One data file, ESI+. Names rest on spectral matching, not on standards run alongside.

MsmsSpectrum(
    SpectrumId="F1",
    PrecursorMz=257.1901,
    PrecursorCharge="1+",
    ions={123.0800: (5, "C8H11O+"), 135.1164: (10, "C10H15+"), 145.1007: (2, "C11H13+"), 161.1322: (3, "C12H17+ loss of C6H8O"), 171.1165: (4, "C13H15+ loss of C5H10O"), 173.1320: (13, "C13H17+ loss of C5H8O"), 187.1111: (2, "C13H15O+ loss of C5H10"), 187.1476: (4, "C14H19+ loss of C4H6O"), 201.1270: (4, "C14H17O+ loss of C4H8"), 215.1421: (2, "C15H19O+ loss of C3H6"), 215.1789: (8, "C16H23+ loss of C2H2O"), 229.1945: (6, "C17H25+ loss of CO"), 239.1785: (4, "C18H23+ loss of H2O"), 257.1893: (100, "C18H25O+ (precursor)")}
)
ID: The ion is C18H25O+. Observed at 593 s.

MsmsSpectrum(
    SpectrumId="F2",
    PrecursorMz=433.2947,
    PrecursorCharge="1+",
    ions={83.0486: (9, "C5H7O+"), 95.0851: (5, "C7H11+"), 107.0852: (4, "C8H11+"), 109.1007: (5, "C8H13+"), 119.0851: (4, "C9H11+"), 121.1009: (5, "C9H13+"), 125.0592: (10, "C7H9O2+"), 133.1007: (6, "C10H13+"), 135.1168: (7, "C10H15+"), 143.0699: (100, "C7H11O3+"), 161.1322: (4, "C12H17+"), 175.1479: (8, "C13H19+"), 199.1475: (4, "C15H19+"), 397.2938: 5}
)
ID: The ion is C26H41O5+. Observed at 601 s.

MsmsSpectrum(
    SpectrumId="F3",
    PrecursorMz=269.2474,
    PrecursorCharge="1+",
    ions={69.0695: (35, "C5H9+"), 95.0850: (26, "C7H11+"), 109.1007: (100, "C8H13+"), 111.1163: (36, "C8H15+"), 121.1008: (24, "C9H13+"), 123.1163: (88, "C9H15+"), 127.1113: (33, "C8H15O+"), 135.1163: (22, "C10H15+"), 137.1320: (53, "C10H17+"), 149.1319: 41, 151.1475: (23, "C11H19+"), 163.1476: 32, 191.1788: (55, "C14H23+ loss of C3H10O2"), 233.2259: (28, "C17H29+ loss of 2 H2O")}
)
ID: C17H33O2+; most likely C17H32O2 as [M+H]+. No structure assigned. Observed at 580 s.
Chance of each structure for C17H32O2 [M+H]+: 0.16 CC(O)CC1C(C)(O)CCC2C(C)(C)CCCC21C | 0.84 other

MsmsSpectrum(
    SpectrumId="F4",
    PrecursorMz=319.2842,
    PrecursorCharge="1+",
    ions={57.0696: (13, "C4H9+"), 71.0852: (20, "C5H11+"), 81.0696: 7, 85.1008: (23, "C6H13+"), 89.0593: 100, 95.0850: 15, 107.0697: (11, "C4H11O3+"), 109.1008: 9, 121.1010: 7, 123.1161: 10, 133.0856: 21, 135.1168: 7, 151.0962: (29, "C6H15O4+"), 301.2882: 8}
)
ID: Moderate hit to Triethylene Glycol Monododecyl Ether, C(O)COCCOCCOCCCCCCCCCCCC; C18H38O4 as [M+H]+. The formula is firmer than the structure. The spectrum does not place double bonds or branches. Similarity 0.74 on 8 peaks. Observed at 611 s.

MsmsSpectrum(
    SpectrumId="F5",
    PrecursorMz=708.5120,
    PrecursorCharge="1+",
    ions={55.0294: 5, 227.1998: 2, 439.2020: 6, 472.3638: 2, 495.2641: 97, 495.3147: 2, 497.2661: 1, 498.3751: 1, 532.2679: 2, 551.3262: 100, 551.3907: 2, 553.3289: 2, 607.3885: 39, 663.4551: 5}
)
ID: No annotation. Observed at 669 s.

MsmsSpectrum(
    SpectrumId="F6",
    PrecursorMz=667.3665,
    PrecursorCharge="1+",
    ions={125.0956: 3, 203.1272: (7, "C10H19O4+"), 225.1092: (18, "C10H18NaO4+"), 265.1404: 2, 311.2931: 2, 443.2627: (7, "C23H39O8+"), 444.2664: 2, 451.2290: (5, "C22H36NaO8+"), 465.2445: (100, "C23H38NaO8+"), 466.2479: 27, 467.2516: 2, 479.2597: (7, "C24H40NaO8+"), 480.2643: 2, 667.3640: (34, "C33H56NaO12+ (precursor)")}
)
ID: C33H56NaO12+; most likely C33H56O12 as [M+Na]+. No structure assigned. Observed at 616 s.
Chance of each structure for C33H56O12 [M+Na]+: 0.20 COC(=O)CCCCCCCC(=O)OCC(COC(=O)CCCCCCCC(=O)OC)OC(=O)CCCCCCCC(=O)OC (in silico) | 0.80 other

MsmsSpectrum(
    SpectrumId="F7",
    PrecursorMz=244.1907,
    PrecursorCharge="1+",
    ions={81.0694: (22, "C6H9+"), 83.0850: (23, "C6H11+"), 95.0849: (11, "C7H11+"), 97.1006: (30, "C7H13+"), 107.0851: (12, "C8H11+"), 111.0801: (8, "C7H11O+"), 111.1165: (8, "C8H15+"), 121.1006: (19, "C9H13+"), 125.0957: (8, "C8H13O+"), 163.1475: (100, "C12H19+ loss of CH7NO3"), 181.1580: (94, "C12H21O+ loss of CH5NO2"), 198.1846: (14, "C12H24NO+ loss of CH2O2"), 209.1527: (9, "C13H21O2+ loss of H2O + NH3"), 229.1003: 14}
)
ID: The ion is C13H26NO3+. Observed at 648 s.

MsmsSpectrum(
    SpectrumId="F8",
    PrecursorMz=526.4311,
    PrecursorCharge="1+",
    ions={87.0436: 3, 89.0593: 83, 90.0626: 4, 107.0699: (6, "C4H11O3+"), 130.0858: 3, 133.0856: 100, 134.0891: 7, 151.0963: 3, 177.1117: 22, 221.1376: 2, 239.1482: (5, "C10H23O6+"), 283.1738: (5, "C12H27O7+"), 327.2007: (12, "C14H31O8+"), 328.2041: 2}
)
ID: C27H60NO8+; most likely C27H56O8 as [M+NH4]+. No structure assigned. Class: Organooxygen compounds. Observed at 620 s.
Chance of each structure for C27H56O8 [M+NH4]+: 0.19 CCCCCCCCCCCCCOCCOCCOCCOCCOCCOCCOCCO | 0.10 CCCCCCCCCCCC(C)OCCOCCOCCOCCOCCOCCOCCO (in silico) | 0.71 other

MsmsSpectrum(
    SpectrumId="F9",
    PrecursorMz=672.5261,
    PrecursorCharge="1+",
    ions={71.0850: 1, 87.0437: (6, "C4H7O2+"), 89.0593: (83, "C4H9O2+"), 107.0699: (5, "C4H11O3+"), 117.0908: 1, 130.0860: 2, 131.0695: (4, "C6H11O3+"), 133.0856: (100, "C6H13O3+"), 175.0963: 2, 177.1118: (25, "C8H17O4+"), 184.0730: 3, 221.1373: 3, 283.1737: 2, 459.2762: 2}
)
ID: C34H74NO11+; most likely C34H70O11 as [M+NH4]+. No structure assigned. Class: Organooxygen compounds. Observed at 634 s.
Chance of each structure for C34H70O11 [M+NH4]+: 0.28 CCCCCCCCCCCCCCOCCOCCOCCOCCOCCOCCOCCOCCOCCOCCO | 0.05 CCCCCCCCCCCCC(C)OCCOCCOCCOCCOCCOCCOCCOCCOCCOCCO (in silico) | 0.67 other

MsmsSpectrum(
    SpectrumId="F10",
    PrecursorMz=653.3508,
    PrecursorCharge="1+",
    ions={125.0955: 3, 189.1117: 3, 203.1273: (6, "C10H19O4+"), 211.0935: (9, "C9H16NaO4+"), 225.1091: (18, "C10H18NaO4+"), 429.2466: (7, "C22H37O8+"), 437.2132: 2, 443.2627: 4, 451.2288: (100, "C22H36NaO8+"), 452.2321: 24, 453.2353: 2, 465.2442: (54, "C23H38NaO8+"), 466.2475: 13, 653.3476: (49, "C32H54NaO12+ (precursor)")}
)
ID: C32H54NaO12+; most likely C32H54O12 as [M+Na]+. No structure assigned. Observed at 607 s.

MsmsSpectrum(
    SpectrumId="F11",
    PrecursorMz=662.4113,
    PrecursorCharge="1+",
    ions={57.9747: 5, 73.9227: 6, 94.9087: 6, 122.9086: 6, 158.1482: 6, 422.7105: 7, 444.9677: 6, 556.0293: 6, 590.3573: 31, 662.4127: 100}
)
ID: No confident match or formula. Observed at 616 s.

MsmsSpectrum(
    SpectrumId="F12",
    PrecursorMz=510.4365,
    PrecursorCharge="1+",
    ions={57.0696: (8, "C4H9+"), 71.0851: (18, "C5H11+"), 85.1007: (17, "C6H13+"), 87.0437: (4, "C4H7O2+"), 89.0592: 100, 97.1007: (4, "C7H13+"), 99.1164: (4, "C7H15+"), 107.0697: (7, "C4H11O3+"), 133.0854: 93, 151.0959: (5, "C6H15O4+"), 177.1116: 25, 195.1220: (6, "C8H19O5+"), 239.1476: (5, "C10H23O6+"), 283.1743: (16, "C12H27O7+")}
)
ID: C27H60NO7+; most likely C27H56O7 as [M+NH4]+. No structure assigned. Observed at 656 s.
Chance of each structure for C27H56O7 [M+NH4]+: 0.50 CCCCCCCCCCCCCCCOCCOCCOCCOCCOCCOCCO | 0.50 other

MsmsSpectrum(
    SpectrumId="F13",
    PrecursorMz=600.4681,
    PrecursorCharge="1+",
    ions={57.0701: (7, "C4H9+"), 71.0851: (13, "C5H11+"), 85.1009: (15, "C6H13+"), 87.0439: (7, "C4H7O2+"), 89.0593: (100, "C4H9O2+"), 95.0851: 4, 97.1010: (4, "C7H13+"), 99.1167: (4, "C7H15+"), 107.0700: (5, "C4H11O3+"), 109.1012: 4, 117.0906: (7, "C6H13O2+"), 133.0855: (81, "C6H13O3+"), 177.1118: (21, "C8H17O4+"), 425.3230: 4}
)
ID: Polidocanol, C30H62O10, [M+NH4]+, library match (level 2). SMILES CCCCCCCCCCCCOCCOCCOCCOCCOCCOCCOCCOCCOCCO The spectrum does not place double bonds or branches. Observed at 662 s.

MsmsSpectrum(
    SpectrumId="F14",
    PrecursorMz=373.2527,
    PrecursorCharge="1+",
    ions={95.0850: (3, "C7H11+"), 123.0801: (4, "C8H11O+"), 137.1320: (3, "C10H17+"), 161.1318: (3, "C12H17+"), 179.0848: (4, "C14H11+"), 179.1423: (3, "C12H19O+"), 221.0955: (4, "C16H13O+"), 261.1269: (4, "C19H17O+"), 275.1418: (3, "C20H19O+ loss of C7H14"), 281.1891: (4, "C20H25O+ loss of C7H8"), 289.1583: (6, "C21H21O+ loss of C6H12"), 357.2203: (8, "C26H29O+ loss of CH4"), 358.2296: 3, 373.2514: (100, "C27H33O+ (precursor)")}
)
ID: Formula only (level 4): ion C27H33O+; adduct uncertain. Observed at 669 s.

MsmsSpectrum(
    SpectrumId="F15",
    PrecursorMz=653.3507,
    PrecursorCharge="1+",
    ions={125.0955: (4, "C8H13O+"), 184.0725: 6, 203.1270: (6, "C10H19O4+"), 211.0935: (10, "C9H16NaO4+"), 225.1091: (50, "C10H18NaO4+"), 226.1121: 5, 227.1270: (10, "C12H19O4+"), 429.2461: (5, "C22H37O8+"), 443.2625: (6, "C23H39O8+"), 451.2288: (100, "C22H36NaO8+"), 452.2321: 19, 465.2443: (68, "C23H38NaO8+"), 466.2478: 13, 653.3478: (83, "C32H54NaO12+ (precursor)")}
)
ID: C32H54NaO12+; most likely C32H54O12 as [M+Na]+. No structure assigned. Observed at 583 s.

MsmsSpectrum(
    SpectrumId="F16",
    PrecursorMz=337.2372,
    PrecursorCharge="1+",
    ions={85.0639: 2, 95.0850: 1, 109.1003: 1, 221.1527: (100, "C14H21O2+"), 269.1856: 2}
)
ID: C20H33O4+; most likely C20H32O4 as [M+H]+. No structure assigned. Observed at 613 s.

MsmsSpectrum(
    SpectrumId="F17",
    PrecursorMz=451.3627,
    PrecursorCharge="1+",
    ions={57.0695: (10, "C4H9+"), 71.0851: (18, "C5H11+"), 73.0645: 4, 85.1007: (18, "C6H13+"), 87.0435: 3, 89.0592: 100, 97.1010: 4, 107.0698: (7, "C4H11O3+"), 111.1162: 3, 133.0854: 58, 171.1169: 3, 177.1114: 11, 211.1477: 3, 324.2068: 4}
)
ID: C24H51O7+; most likely C24H50O7 as [M+H]+. No structure assigned. Class: Organooxygen compounds. Observed at 609 s.
Chance of each structure for C24H50O7 [M+H]+: 0.30 Hexaethylene glycol monododecyl ether, CCCCCCCCCCCCOCCOCCOCCOCCOCCOCCO | 0.70 other

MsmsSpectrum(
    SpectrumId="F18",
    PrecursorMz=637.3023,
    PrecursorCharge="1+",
    ions={283.2640: 2, 311.2940: 2, 459.2165: (4, "C30H27N4O+"), 545.2535: (100, "C34H33N4O3+ loss of C3H8O3"), 545.3301: 2, 545.3576: 2, 546.2567: 19, 563.2643: 7, 573.2485: (23, "C35H33N4O4+ loss of C2H8O2"), 574.2519: 4, 577.2811: 2, 605.2743: (32, "C36H37N4O5+ loss of CH4O"), 606.2778: 7, 637.3008: (19, "C37H41N4O6+ (precursor)")}
)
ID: C37H41N4O6+; most likely C37H40N4O6 as [M+H]+. No structure assigned. Class: Tetrapyrroles and derivatives. Observed at 668 s.
Chance of each structure for C37H40N4O6 [M+H]+: 0.33 C=Cc1c(C)c2cc3[nH]c(cc4nc(c(CC(=O)OC)c5nc(cc1[nH]2)C(C)=C5C(=O)OC)C(CCC(=O)OC)C4C)c(C)c3C=C | 0.03 C=Cc1cc2cc3[nH]c(cc4nc(cc5nc(cc1[nH]2)C(C)=C5CCC(=O)OC)C(CCC(=O)OC)=C4C)c(C)c3CCC(=O)OC | 0.64 other

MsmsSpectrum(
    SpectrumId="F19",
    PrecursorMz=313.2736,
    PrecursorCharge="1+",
    ions={57.0695: (6, "C4H9+"), 69.0694: (3, "C5H9+"), 71.0851: (11, "C5H11+"), 81.0694: (6, "C6H9+"), 83.0851: (6, "C6H11+"), 85.1007: (12, "C6H13+"), 95.0850: (12, "C7H11+"), 97.1007: (5, "C7H13+"), 109.1007: (9, "C8H13+"), 123.1165: (4, "C9H15+"), 137.1318: (2, "C10H17+"), 239.2364: (5, "C16H31O+ loss of C3H6O2"), 257.2469: (11, "C16H33O2+ loss of C3H4O"), 313.2728: (100, "C19H37O3+ (precursor)")}
)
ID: The ion is C19H37O3+. Class: Glycerolipids. Observed at 602 s.

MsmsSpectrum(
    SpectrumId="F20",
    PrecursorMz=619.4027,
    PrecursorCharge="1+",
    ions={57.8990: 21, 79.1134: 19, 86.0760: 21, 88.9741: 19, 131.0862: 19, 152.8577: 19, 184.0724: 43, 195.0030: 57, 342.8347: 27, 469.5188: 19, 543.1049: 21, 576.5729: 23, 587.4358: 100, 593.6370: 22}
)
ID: Not annotated. Observed at 587 s.

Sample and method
Source given for the study: environmental samples
Instrument: LTQ Orbitrap Elite
Material: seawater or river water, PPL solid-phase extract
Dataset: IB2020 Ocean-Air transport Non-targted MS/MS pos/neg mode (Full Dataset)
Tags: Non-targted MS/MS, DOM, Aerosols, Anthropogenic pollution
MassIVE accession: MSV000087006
